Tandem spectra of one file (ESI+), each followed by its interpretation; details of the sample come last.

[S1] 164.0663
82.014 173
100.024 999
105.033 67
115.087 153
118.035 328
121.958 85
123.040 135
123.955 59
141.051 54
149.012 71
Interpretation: No annotation. Retention time: 4.4 min.

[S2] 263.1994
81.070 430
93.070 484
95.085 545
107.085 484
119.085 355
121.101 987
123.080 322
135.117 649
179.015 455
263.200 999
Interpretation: Ion formula C17H27O2+; adduct and structure open. Retention time: 4.6 min.
Peaks:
  263.200 precursor
  135.117 C10H15+
  123.080 C8H11O+
  121.101 C9H13+
  119.085 C9H11+
  107.085 C8H11+
  95.085 C7H11+
  93.070 C7H9+
  81.070 C6H9+

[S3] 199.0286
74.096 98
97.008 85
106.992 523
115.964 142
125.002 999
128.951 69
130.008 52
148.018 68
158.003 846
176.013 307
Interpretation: No annotation. Retention time: 4.3 min.

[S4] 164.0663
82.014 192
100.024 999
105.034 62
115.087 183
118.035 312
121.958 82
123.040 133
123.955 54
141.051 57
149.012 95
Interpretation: Unknown. Retention time: 4.5 min.

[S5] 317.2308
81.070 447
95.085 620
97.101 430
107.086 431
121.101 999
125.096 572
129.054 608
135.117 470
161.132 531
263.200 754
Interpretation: C17H33O5+; most likely C17H32O5 as [M+H]+. No structure assigned. Retention time: 4.6 min.
Peaks:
  263.200 C17H27O2+ loss of 3 H2O
  161.132 C12H17+
  135.117 C10H15+
  129.054 C6H9O3+
  125.096 C8H13O+
  121.101 C9H13+
  107.086 C8H11+
  97.101 C7H13+
  95.085 C7H11+
  81.070 C6H9+

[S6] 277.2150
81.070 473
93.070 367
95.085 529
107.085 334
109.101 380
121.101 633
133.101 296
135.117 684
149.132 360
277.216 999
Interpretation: Ion formula C18H29O2+; adduct and structure open. Likely class: Fatty Acyls. Retention time: 4.7 min.
Peaks:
  277.216 precursor
  149.132 C11H17+
  135.117 C10H15+
  133.101 C10H13+
  121.101 C9H13+
  109.101 C8H13+
  107.085 C8H11+
  95.085 C7H11+
  93.070 C7H9+
  81.070 C6H9+

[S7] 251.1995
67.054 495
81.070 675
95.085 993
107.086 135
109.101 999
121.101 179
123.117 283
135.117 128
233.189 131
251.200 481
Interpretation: Ion formula C16H27O2+; adduct and structure open. Likely class: Fatty Acyls. Retention time: 4.3 min.
Peaks:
  251.200 precursor
  233.189 C16H25O+ loss of H2O
  135.117 C10H15+
  123.117 C9H15+
  121.101 C9H13+
  109.101 C8H13+
  107.086 C8H11+
  95.085 C7H11+
  81.070 C6H9+
  67.054 C5H7+

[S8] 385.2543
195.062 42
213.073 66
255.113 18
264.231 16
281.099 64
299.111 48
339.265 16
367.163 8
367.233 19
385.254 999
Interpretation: Unknown. Retention time: 4.4 min.

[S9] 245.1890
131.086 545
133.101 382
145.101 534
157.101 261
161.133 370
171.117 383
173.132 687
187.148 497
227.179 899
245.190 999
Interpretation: Ion formula C17H25O+; adduct and structure open. Retention time: 4.5 min.
Peaks:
  245.190 precursor
  227.179 C17H23+ loss of H2O
  187.148 C14H19+ loss of C3H6O
  173.132 C13H17+ loss of C4H8O
  171.117 C13H15+ loss of C4H10O
  161.133 C12H17+ loss of C5H8O
  157.101 C12H13+ loss of C5H12O
  145.101 C11H13+
  133.101 C10H13+
  131.086 C10H11+

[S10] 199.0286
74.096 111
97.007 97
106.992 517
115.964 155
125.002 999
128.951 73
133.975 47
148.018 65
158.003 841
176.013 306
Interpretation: Unassigned. Retention time: 4.6 min.

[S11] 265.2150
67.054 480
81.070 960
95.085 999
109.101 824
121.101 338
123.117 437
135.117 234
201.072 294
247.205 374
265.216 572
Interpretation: Ion formula C17H29O2+; adduct and structure open. Likely class: Fatty Acyls. Retention time: 4.5 min.
Peaks:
  265.216 precursor
  247.205 C17H27O+ loss of H2O
  135.117 C10H15+
  123.117 C9H15+
  121.101 C9H13+
  109.101 C8H13+
  95.085 C7H11+
  81.070 C6H9+
  67.054 C5H7+

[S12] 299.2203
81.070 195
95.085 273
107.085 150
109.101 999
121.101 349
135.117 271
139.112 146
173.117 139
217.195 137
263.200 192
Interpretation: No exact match. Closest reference: 8-hydroxy-8-(3-octyloxiran-2-yl)octanoic acid, CCCCCCCCC1OC1C(O)CCCCCCC(=O)O ([M+H]+ 315.2530), shifted by -16.0313 (-CH4). 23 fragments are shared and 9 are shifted. Formula C17H30O4, [M+H]+. Treat the relationship as a lead only. Retention time: 4.6 min.
Peaks:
  263.200 C17H27O2+ loss of 2 H2O
  217.195 C16H25+ loss of CH6O4
  139.112 C9H15O+
  135.117 C10H15+
  121.101 C9H13+
  109.101 C8H13+
  107.085 C8H11+
  95.085 C7H11+
  81.070 C6H9+

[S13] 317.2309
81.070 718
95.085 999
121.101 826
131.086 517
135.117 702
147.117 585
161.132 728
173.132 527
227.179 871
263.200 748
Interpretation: Level 3: related to the [M+H]+ ion of 13,14-dihydro Prostaglandin F1-alpha, CCCCCC(O)CCC1C(O)CC(O)C1CCCCCCC(=O)O, with -C3H6 (-42.0470 Da). 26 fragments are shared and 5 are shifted. Formula C17H32O5, [M+H]+. The link is tentative. Retention time: 4.4 min.
Peaks:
  263.200 C17H27O2+ loss of 3 H2O
  227.179 C17H23+ loss of H10O5
  173.132 C13H17+
  161.132 C12H17+
  147.117 C11H15+
  135.117 C10H15+
  131.086 C10H11+
  121.101 C9H13+
  95.085 C7H11+
  81.070 C6H9+

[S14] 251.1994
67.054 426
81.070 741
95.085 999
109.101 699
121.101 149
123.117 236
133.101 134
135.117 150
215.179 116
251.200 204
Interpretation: Ion formula C16H27O2+; adduct and structure open. Likely class: Fatty Acyls. Retention time: 4.5 min.
Peaks:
  251.200 precursor
  215.179 C16H23+ loss of 2 H2O
  135.117 C10H15+
  133.101 C10H13+
  123.117 C9H15+
  121.101 C9H13+
  109.101 C8H13+
  95.085 C7H11+
  81.070 C6H9+
  67.054 C5H7+

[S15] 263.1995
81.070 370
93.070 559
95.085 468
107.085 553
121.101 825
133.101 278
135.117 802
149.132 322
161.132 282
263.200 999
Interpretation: Ion formula C17H27O2+; adduct and structure open. Retention time: 4.3 min.
Peaks:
  263.200 precursor
  161.132 C12H17+
  149.132 C11H17+
  135.117 C10H15+
  133.101 C10H13+
  121.101 C9H13+
  107.085 C8H11+
  95.085 C7H11+
  93.070 C7H9+
  81.070 C6H9+

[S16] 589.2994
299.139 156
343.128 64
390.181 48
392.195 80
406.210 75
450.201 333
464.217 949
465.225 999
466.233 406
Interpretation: C33H41N4O6+; most likely C33H40N4O6 as [M+H]+. No structure assigned. Likely class: Tetrapyrroles and derivatives. Retention time: 4.6 min.
Structure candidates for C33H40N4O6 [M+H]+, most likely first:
  CC=C1C(=CC2=NC(=Cc3[nH]c(CC4NC(=O)C(CC)=C4C)c(C)c3CCC(=O)O)C(CCC(=O)O)=C2C)NC(=O)C1C (in silico): 13%
  something else: 87%
Peaks:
  466.233 C26H32N3O5+
  464.217 C26H30N3O5+
  450.201 C25H28N3O5+
  392.195 C23H26N3O3+
  390.181 C23H24N3O3+
  343.128 C18H19N2O5+
  299.139 C17H19N2O3+

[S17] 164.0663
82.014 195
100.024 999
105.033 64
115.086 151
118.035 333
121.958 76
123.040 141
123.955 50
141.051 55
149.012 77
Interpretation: Not annotated. Retention time: 4.6 min.

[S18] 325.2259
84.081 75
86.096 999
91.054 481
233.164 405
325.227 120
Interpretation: Denatonium, C21H29N2O, [M]+, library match (level 2). SMILES [N+](CC)(CC)(CC(=O)Nc1c(C)cccc1C)Cc1ccccc1. Compound class: Organic acids and derivatives / Carboxylic acids and derivatives. Retention time: 4.5 min.
Peaks:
  325.227 precursor
  233.164 C14H21N2O+ loss of C7H8
  91.054 C7H7+ benzyl/tropylium
  86.096 C5H12N+
  84.081 C5H10N+

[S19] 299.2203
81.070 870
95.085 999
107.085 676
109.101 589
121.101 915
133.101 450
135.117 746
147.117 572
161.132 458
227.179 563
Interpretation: Level 3: related to the [M+H]+ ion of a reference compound, CC1CCC2(CO)C(C(=O)O)=CCCC2C1(C)CCC(CO)CCO, with -C3H4O (-56.0262 Da). 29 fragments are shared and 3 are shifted. Ion C17H31O4+, neutral C17H30O4. The link is tentative. Retention time: 4.4 min.
Peaks:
  227.179 C17H23+ loss of H8O4
  161.132 C12H17+
  147.117 C11H15+
  135.117 C10H15+
  133.101 C10H13+
  121.101 C9H13+
  109.101 C8H13+
  107.085 C8H11+
  95.085 C7H11+
  81.070 C6H9+

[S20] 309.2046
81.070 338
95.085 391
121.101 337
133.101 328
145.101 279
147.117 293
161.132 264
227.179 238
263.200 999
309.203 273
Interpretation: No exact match. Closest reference: FA 18:2;O3 ([M+H-2H2O]+ 293.2111), shifted by +15.9949 (+O). 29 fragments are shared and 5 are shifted. That gives C18H29O4+. The scaffold is a hypothesis. Retention time: 4.7 min.
Peaks:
  309.203 precursor
  263.200 C17H27O2+ loss of CH2O2
  161.132 C12H17+
  147.117 C11H15+
  145.101 C11H13+
  133.101 C10H13+
  121.101 C9H13+
  95.085 C7H11+
  81.070 C6H9+

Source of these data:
Sample origin: Varecia variegata
Acquired on: Q Exactive
Preparation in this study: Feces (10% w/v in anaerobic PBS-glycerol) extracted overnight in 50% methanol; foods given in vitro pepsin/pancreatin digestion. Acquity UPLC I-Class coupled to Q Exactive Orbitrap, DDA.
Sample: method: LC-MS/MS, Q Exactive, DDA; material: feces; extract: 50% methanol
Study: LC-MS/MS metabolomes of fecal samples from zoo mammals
